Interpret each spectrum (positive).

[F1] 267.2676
strong (>30%): 71.0495 [C4H7O+] 267.2681 [C18H35O+ (precursor)]
medium (5-30%): 57.0704 [C4H9+] 67.0546 [C5H7+] 69.0703 [C5H9+] 71.0859 [C5H11+] 81.0701 [C6H9+] 83.0858 [C6H11+] 85.1013 [C6H13+] 95.0856 [C7H11+] 97.1012 [C7H13+] 109.1013 [C8H13+] 111.0803 [C7H11O+] 123.1168 [C9H15+]
Annotation: C18H35O+; most likely C18H34O as [M+H]+. No structure assigned. RT = 5.7 min

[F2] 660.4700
strong (>30%): 57.0704 [C4H9+] 81.0701 [C6H9+] 83.0857 [C6H11+] 95.0857 [C7H11+] 97.1013 [C7H13+] 125.0962 189.1123 [C9H17O4+] 227.1280 [C12H19O4+] 353.3417 [C23H45O2+] 455.3339
medium (5-30%): 71.0859 [C5H11+] 107.0856 [C8H11+] 109.1014 [C8H13+] 397.2228
Annotation: C35H66NO10+; most likely C35H62O10 as [M+NH4]+. No structure assigned. RT = 5.8 min

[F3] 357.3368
strong (>30%): 57.0704 [C4H9+] 69.0703 [C5H9+] 71.0859 [C5H11+] 81.0701 [C6H9+] 83.0857 [C6H11+] 85.1013 [C6H13+] 95.0856 [C7H11+] 97.1013 [C7H13+] 109.1013 [C8H13+] 121.1012 135.1169 [C10H15+] 149.1327 [C11H17+] 254.2843 303.3043 [C22H39+ loss of 3 H2O]
Annotation: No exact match. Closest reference: 16-hydroxypalmitic acid, O=C(O)CCCCCCCCCCCCCCCO ([M+H]+ 273.2424), shifted by +84.0939 (+C6H12). That gives C22H44O3 ([M+H]+). Most simply C6H12 more (longer chain), position undetermined. The formula is firmer than the structure. RT = 5.8 min

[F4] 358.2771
strong (>30%): 254.2842 [C17H36N+] 358.2773 [C20H40NO2S+ (precursor)]
medium (5-30%): 57.0704 [C4H9+] 69.0702 [C5H9+] 71.0859 [C5H11+] 76.0218 [C2H6NS+] 81.0701 [C6H9+] 83.0857 [C6H11+] 87.0264 [C4H7S+] 95.0856 [C7H11+] 97.1013 [C7H13+] 109.1012 [C8H13+] 312.2714 [C19H38NS+ loss of CH2O2] 341.2507 [C20H37O2S+ loss of NH3]
Annotation: C20H40NO2S+; most likely C20H39NO2S as [M+H]+. No structure assigned. Class: Carboxylic acids and derivatives. RT = 5.8 min.
Structure candidates for C20H39NO2S [M+H]+, most likely first: CCCCCCCCCCCCCCCCC1NC(C(=O)O)CS1 (in silico), p=23%; other, p=77%

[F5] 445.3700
strong (>30%): 95.0492 [C6H7O+] 111.0805 [C7H11O+] 153.0911 [C9H13O2+] 427.3577 [C29H47O2+ loss of H2O]
medium (5-30%): 81.0701 [C6H9+] 93.0699 [C7H9+] 95.0855 [C7H11+] 96.0526 107.0855 [C8H11+] 109.1012 [C8H13+] 113.0598 [C6H9O2+] 191.1067 [C12H15O2+] 287.2003 [C19H27O2+] 409.3477 [C29H45O+ loss of 2 H2O]
Annotation: C29H49O3+; most likely C29H48O3 as [M+H]+. No structure assigned. Class: Steroids and steroid derivatives. RT = 5.8 min

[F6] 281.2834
strong (>30%): 281.2834 [C19H37O+ (precursor)]
medium (5-30%): 55.0547 [C4H7+] 57.0704 [C4H9+] 67.0546 [C5H7+] 69.0702 [C5H9+] 71.0495 [C4H7O+] 71.0859 [C5H11+] 81.0702 [C6H9+] 83.0856 [C6H11+] 85.1013 [C6H13+] 95.0856 [C7H11+] 97.1011 [C7H13+] 109.1012 [C8H13+] 123.1168 [C9H15+]
Annotation: Composition C19H37O+; not identified further. RT = 5.9 min

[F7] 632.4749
strong (>30%): 57.0704 [C4H9+] 69.0702 [C5H9+] 81.0701 [C6H9+] 83.0857 [C6H11+] 95.0855 [C7H11+] 97.1012 [C7H13+] 109.1013 [C8H13+] 125.0961 143.0703 [C7H11O3+] 189.1122 [C9H17O4+] 227.1275 [C12H19O4+] 245.1380 [C12H21O5+] 313.2728 [C19H37O3+] 341.1963 [C18H29O6+]
Annotation: Composition C34H66NO9+; not identified further. RT = 5.9 min

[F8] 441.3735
strong (>30%): 69.0703 [C5H9+] 81.0701 [C6H9+] 87.0442 [C4H7O2+] 95.0856 [C7H11+] 107.0856 [C8H11+] 109.1012 [C8H13+] 119.0856 [C9H11+] 121.1012 123.1168 [C9H15+] 133.1012 135.1168 [C10H15+] 235.1694 [C15H23O2+] 405.3509 [C30H45+ loss of 2 H2O] 441.3671
Annotation: C30H49O2+; most likely C30H48O2 as [M+H]+. No structure assigned. Class: Prenol lipids. RT = 5.9 min.
Structure candidates for C30H48O2 [M+H]+, most likely first: allobetulone, CC1(C)CCC23CCC4(C)C(CCC5C6(C)CCC(=O)C(C)(C)C6CCC54C)C2C1OC3, p=8%; Canophyllal, CC1C(=O)CCC2C1(C)CCC1C2(C)CCC2(C)C3CC(C)(C)CCC3(C=O)CCC12C, p=6%; other, p=86%

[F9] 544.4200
strong (>30%): 57.0704 [C4H9+] 71.0858 [C5H11+] 81.0701 [C6H9+] 95.0856 [C7H11+] 99.0442 [C5H7O2+] 123.0805 207.1017 [C12H15O3+] 225.1125 [C12H17O4+] 243.1228 [C12H19O5+] 341.3052 [C21H41O3+] 509.3842 [C30H53O6+ loss of H2O + NH3]
medium (5-30%): 109.1012 [C8H13+] 165.0912 [C10H13O2+] 187.0965 [C9H15O4+]
Annotation: C30H58NO7+; most likely C30H54O7 as [M+NH4]+. No structure assigned. RT = 6.0 min

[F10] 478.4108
strong (>30%): 171.1381 [C10H19O2+] 199.1693 [C12H23O2+]
medium (5-30%): 57.0704 [C4H9+] 71.0859 [C5H11+] 81.0701 [C6H9+] 85.0286 [C4H5O2+] 95.0856 [C7H11+] 311.2939
weak (<5%): 85.1015 89.0597 97.1013 109.1011 [C8H13+] 172.1415 415.3539
Annotation: C26H56NO6+; most likely C26H52O6 as [M+NH4]+. No structure assigned. RT = 6.0 min.
Structure candidates for C26H52O6 [M+NH4]+, most likely first: 2-[2-[2-(2-octoxyethoxy)ethoxy]ethoxy]ethyl decanoate, CCCCCCCCCC(=O)OCCOCCOCCOCCOCCCCCCCC, p=8%; 2-[2-[2-(2-hydroxyethoxy)ethoxy]ethoxy]ethyl octadecanoate, CCCCCCCCCCCCCCCCCC(=O)OCCOCCOCCOCCO, p=6%; 2-[2-[2-(2-decoxyethoxy)ethoxy]ethoxy]ethyl octanoate, CCCCCCCCCCOCCOCCOCCOCCOC(=O)CCCCCCC, p=4%; other, p=82%

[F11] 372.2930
strong (>30%): 268.2997 [C18H38N+] 372.2932 [C21H42NO2S+ (precursor)]
medium (5-30%): 57.0704 [C4H9+] 67.0546 [C5H7+] 69.0702 [C5H9+] 76.0218 [C2H6NS+] 81.0701 [C6H9+] 83.0857 [C6H11+] 87.0264 [C4H7S+] 95.0856 [C7H11+] 97.1012 [C7H13+] 109.1013 [C8H13+] 326.2875 [C20H40NS+ loss of CH2O2] 355.2668 [C21H39O2S+ loss of NH3]
Annotation: Composition C21H42NO2S+; not identified further. Class: Carboxylic acids and derivatives. RT = 6.0 min

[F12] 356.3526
strong (>30%): 57.0704 [C4H9+] 69.0703 [C5H9+] 71.0859 [C5H11+] 83.0857 [C6H11+] 97.1013 [C7H13+] 356.3543 [C22H46NO2+ (precursor)]
medium (5-30%): 55.0548 [C4H7+] 81.0700 [C6H9+] 85.1013 [C6H13+] 95.0856 [C7H11+] 109.1014 [C8H13+] 111.1170 [C8H15+] 121.1014 338.3419 [C22H44NO+ loss of H2O]
Annotation: Composition C22H46NO2+; not identified further. Class: Fatty Acyls. RT = 6.2 min

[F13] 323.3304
strong (>30%): 323.3307 [C22H43O+ (precursor)]
medium (5-30%): 55.0548 [C4H7+] 57.0704 [C4H9+] 67.0546 [C5H7+] 69.0702 [C5H9+] 71.0494 [C4H7O+] 71.0859 [C5H11+] 81.0701 [C6H9+] 83.0857 [C6H11+] 85.1013 [C6H13+] 87.0441 95.0856 [C7H11+] 97.1012 [C7H13+] 109.1012 [C8H13+]
Annotation: Composition C22H43O+; not identified further. RT = 6.2 min

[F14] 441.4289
strong (>30%): 57.0704 [C4H9+] 67.0547 [C5H7+] 69.0702 [C5H9+] 71.0859 [C5H11+] 81.0701 [C6H9+] 83.0858 [C6H11+] 87.0442 [C4H7O2+] 95.0856 [C7H11+] 97.1013 [C7H13+] 109.1013 [C8H13+] 121.1012 123.1168 [C9H15+]
medium (5-30%): 111.0441 111.1167 [C8H15+]
Annotation: C28H57O3+; most likely C28H56O3 as [M+H]+. No structure assigned. Class: Fatty Acyls. RT = 6.3 min

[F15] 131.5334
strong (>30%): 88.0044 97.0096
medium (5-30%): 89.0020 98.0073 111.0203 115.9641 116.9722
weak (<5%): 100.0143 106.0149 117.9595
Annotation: Not annotated. RT = 6.3 min

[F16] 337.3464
strong (>30%): 337.3464 [C23H45O+ (precursor)]
medium (5-30%): 57.0703 [C4H9+] 67.0546 [C5H7+] 69.0703 [C5H9+] 71.0495 [C4H7O+] 71.0858 [C5H11+] 73.0287 81.0700 [C6H9+] 83.0857 [C6H11+] 85.1016 [C6H13+] 95.0856 [C7H11+] 97.1015 [C7H13+] 109.1014 [C8H13+] 123.1168 [C9H15+]
Annotation: Composition C23H45O+; not identified further. RT = 6.4 min.
Structure candidates for C23H46O2 [M+H-H2O]+, most likely first: 6-Hydroxy-4-tricosanone, CCCCCCCCCCCCCCCCCC(O)CC(=O)CCC, p=11%; CCCCCCCCCCCCCCCCCCCC(=O)CCCO (in silico), p=4%; other, p=85%

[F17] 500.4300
strong (>30%): 69.0702 [C5H9+] 97.0649 [C6H9O+] 125.0598 [C7H9O2+] 143.0703 [C7H11O3+]
medium (5-30%): 57.0704 [C4H9+] 71.0859 [C5H11+] 81.0700 [C6H9+] 83.0856 [C6H11+] 85.1014 [C6H13+] 95.0856 [C7H11+] 97.1013 [C7H13+] 109.1013 [C8H13+] 111.1168 [C8H15+] 217.1202
Annotation: Formula only (level 4): C29H54O5, [M+NH4]+. RT = 6.5 min

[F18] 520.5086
strong (>30%): 95.0856 [C7H11+] 264.2685 [C18H34N+] 280.2632 [C18H34NO+] 502.4987 [C34H64NO+ loss of H2O] 520.5092 [C34H66NO2+ (precursor)]
medium (5-30%): 57.0704 [C4H9+] 67.0546 [C5H7+] 69.0703 [C5H9+] 79.0544 [C6H7+] 81.0701 [C6H9+] 83.0856 [C6H11+] 93.0699 [C7H9+] 97.1012 [C7H13+] 121.1012
Annotation: Composition C34H66NO2+; not identified further. Class: Sphingolipids. RT = 6.6 min

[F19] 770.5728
strong (>30%): 184.0734 [C5H15NO4P+]
medium (5-30%): 81.0700 [C6H9+] 86.0965 [C5H12N+] 95.0856 [C7H11+] 123.0804 227.1278 [C12H19O4+] 413.2173
weak (<5%): 97.1012 [C7H13+] 125.0000 [C2H6O4P+] 125.0960 153.0917 189.1127 [C9H17O4+]
Annotation: Composition C43H81NO8P+; not identified further. RT = 6.7 min

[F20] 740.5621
strong (>30%): 59.0496 [C3H7O+] 71.0858 [C5H11+] 81.0702 [C6H9+] 87.0442 [C4H7O2+] 95.0857 [C7H11+] 99.0441 [C5H7O2+] 107.0853 [C8H11+] 109.1014 [C8H13+] 121.1015 149.0964 [C10H13O+] 167.1067 [C10H15O2+] 184.0735 [C5H15NO4P+] 375.2183 740.5645 [C42H79NO7P+ (precursor)]
Annotation: Lipid: PC O-34:4 (C42H78NO7P, [M+H]+). RT = 6.9 min

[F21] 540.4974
strong (>30%): 250.2529 [C17H32N+]
medium (5-30%): 81.0701 [C6H9+] 95.0856 [C7H11+] 238.2531 [C16H32N+] 251.2560 264.2685 [C18H34N+] 268.2633 [C17H34NO+] 284.2909 504.4742 522.5323
weak (<5%): 56.0501 82.0651 283.2805 492.4780 [C32H62NO2+ loss of CH4O2]
Annotation: Composition C33H66NO4+; not identified further. RT = 6.9 min

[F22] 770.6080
strong (>30%): 184.0734 [C5H15NO4P+]
medium (5-30%): 57.0704 [C4H9+] 81.0701 [C6H9+] 83.0857 [C6H11+] 86.0966 [C5H12N+] 95.0856 [C7H11+] 97.1012 [C7H13+] 109.1012 [C8H13+] 125.0961 227.1279 [C12H19O4+] 483.3687 497.3468
weak (<5%): 67.0546 [C5H7+] 69.0703 [C5H9+]
Annotation: [M+H]+ of PC O-36:3, C44H84NO7P (rule-based lipid annotation). RT = 7.0 min

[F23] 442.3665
strong (>30%): 157.1013 [C12H13+] 365.3201 [C27H41+ loss of C2H7NO2] 424.3569 [C29H46NO+ loss of H2O] 442.3668 [C29H48NO2+ (precursor)]
medium (5-30%): 81.0701 [C6H9+] 83.0856 [C6H11+] 85.0286 [C4H5O2+] 87.0442 [C4H7O2+] 95.0855 [C7H11+] 105.0697 [C8H9+] 109.1011 [C8H13+] 159.1169 [C12H15+] 382.3465 [C27H44N+ loss of C2H4O2] 383.3294 [C27H43O+ loss of C2H5NO]
Annotation: Composition C29H48NO2+; not identified further. RT = 7.0 min

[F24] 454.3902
strong (>30%): 85.0285 [C4H5O2+] 454.3893 [C27H52NO4+ (precursor)]
medium (5-30%): 60.0812 [C3H10N+] 69.0703 [C5H9+] 81.0699 [C6H9+] 83.0857 [C6H11+] 95.0855 [C7H11+] 97.1013 [C7H13+] 109.1012 [C8H13+] 437.4351
weak (<5%): 57.0704 [C4H9+] 71.0858 [C5H11+] 85.1013 123.1165
Annotation: acylcarnitine; CAR 20:1; C27H51NO4; [M+H]+. RT = 7.0 min

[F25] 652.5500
strong (>30%): 81.0700 [C6H9+] 93.0701 [C7H9+] 95.0856 [C7H11+] 99.0441 [C5H7O2+] 109.1012 [C8H13+] 111.0805 [C7H11O+] 121.1009 137.0961 [C9H13O+] 149.0960 [C10H13O+] 151.1120 [C10H15O+] 155.1069 [C9H15O2+] 183.1020 [C10H15O3+]
medium (5-30%): 133.1009 195.1015 [C11H15O3+]
Annotation: Composition C37H75NNaO6+; not identified further. This ion alone may not settle the call. RT = 7.1 min

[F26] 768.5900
strong (>30%): 81.0700 [C6H9+] 95.0856 [C7H11+] 184.0735 [C5H15NO4P+]
medium (5-30%): 57.0705 [C4H9+] 86.0965 [C5H12N+] 93.0698 [C7H9+] 99.0441 [C5H7O2+] 107.0855 [C8H11+] 109.0646 [C7H9O+] 109.1013 [C8H13+] 121.1013 133.1013 149.0960 [C10H13O+] 411.3616 [C29H47O+]
Annotation: [M+H]+ of PC O-36:4, C44H82NO7P (rule-based lipid annotation). Only the total of carbons and double bonds is known. RT = 7.1 min

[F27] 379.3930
strong (>30%): 379.3937 [C26H51O+ (precursor)]
medium (5-30%): 55.0547 [C4H7+] 57.0704 [C4H9+] 67.0546 [C5H7+] 69.0703 [C5H9+] 71.0495 [C4H7O+] 71.0859 [C5H11+] 73.0287 81.0701 [C6H9+] 83.0857 [C6H11+] 85.1013 [C6H13+] 95.0856 [C7H11+] 97.1012 [C7H13+] 109.1012 [C8H13+]
Annotation: Composition C26H51O+; not identified further. RT = 7.2 min

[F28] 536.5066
strong (>30%): 264.2684 [C18H34N+]
medium (5-30%): 252.2685 [C17H34N+] 262.2528 [C18H32N+] 282.2788 [C18H36NO+] 518.4937 [C34H64NO2+ loss of H2O]
weak (<5%): 81.0701 [C6H9+] 82.0653 [C5H8N+] 95.0856 [C7H11+] 99.0442 133.1012 265.2725
Annotation: Lipid: Cer 18:1;O2/16:1 (C34H65NO3, [M+H]+). RT = 7.3 min

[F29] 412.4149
strong (>30%): 57.0704 [C4H9+] 69.0702 [C5H9+] 71.0859 [C5H11+] 81.0701 [C6H9+] 83.0857 [C6H11+] 85.1013 [C6H13+] 95.0856 [C7H11+] 97.1013 [C7H13+] 111.1169 [C8H15+] 412.4147 [C26H54NO2+ (precursor)]
medium (5-30%): 55.0548 [C4H7+] 109.1012 [C8H13+] 135.1168 [C10H15+] 394.4054 [C26H52NO+ loss of H2O]
Annotation: Ion formula probably C26H54NO2+. RT = 7.4 min

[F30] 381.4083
strong (>30%): 57.0704 [C4H9+] 69.0702 [C5H9+] 71.0858 [C5H11+] 83.0857 [C6H11+] 85.1014 [C6H13+] 87.0443 97.1013 [C7H13+] 111.1169 [C8H15+]
medium (5-30%): 55.0548 [C4H7+] 81.0701 [C6H9+] 95.0854 [C7H11+] 125.1325 [C9H17+] 145.1017 159.1168
Annotation: Composition C26H53O+; not identified further. RT = 7.4 min

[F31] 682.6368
strong (>30%): 60.0449 [C2H6NO+] 262.2528 [C18H32N+] 280.2631 [C18H34NO+] 664.6238 [C42H82NO4+ loss of H2O]
medium (5-30%): 67.0546 [C5H7+] 69.0703 [C5H9+] 81.0700 [C6H9+] 83.0857 [C6H11+] 95.0856 [C7H11+] 97.1012 [C7H13+] 109.1012 [C8H13+] 119.0856 [C9H11+] 133.1012 298.2735 [C18H36NO2+]
Annotation: C42H84NO5+; most likely C42H83NO5 as [M+H]+. No structure assigned. RT = 7.4 min

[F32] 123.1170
strong (>30%): 67.0547 [C5H7+ loss of C4H8] 81.0701 [C6H9+ loss of C3H6] 82.0528 95.0493
medium (5-30%): 72.9375 79.0546 [C6H7+ loss of C3H8] 95.0858 [C7H11+ loss of C2H4] 105.0703 123.1167 [C9H15+ (precursor)]
weak (<5%): 90.9475 96.0448
Annotation: Composition C9H15+; not identified further. RT = 8.8 min

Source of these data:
Organism or sample type: Homo sapiens
MS platform: Q Exactive
Preparation in this study: Dry swabs extracted with ethanol-water (9:1) or methanol for urine, with sulfa drug internal standards; reverse-phase C18 LC-MS, positive electrospray, Q Exactive.
Run details: method: C18 positive ESI, Q Exactive; clinical group: healthy; material: vagina; extract: ethanol-water (9:1)
Data set: Amerindians UrbanizationGradient
Tags: feces, urine, skin, urban
MassIVE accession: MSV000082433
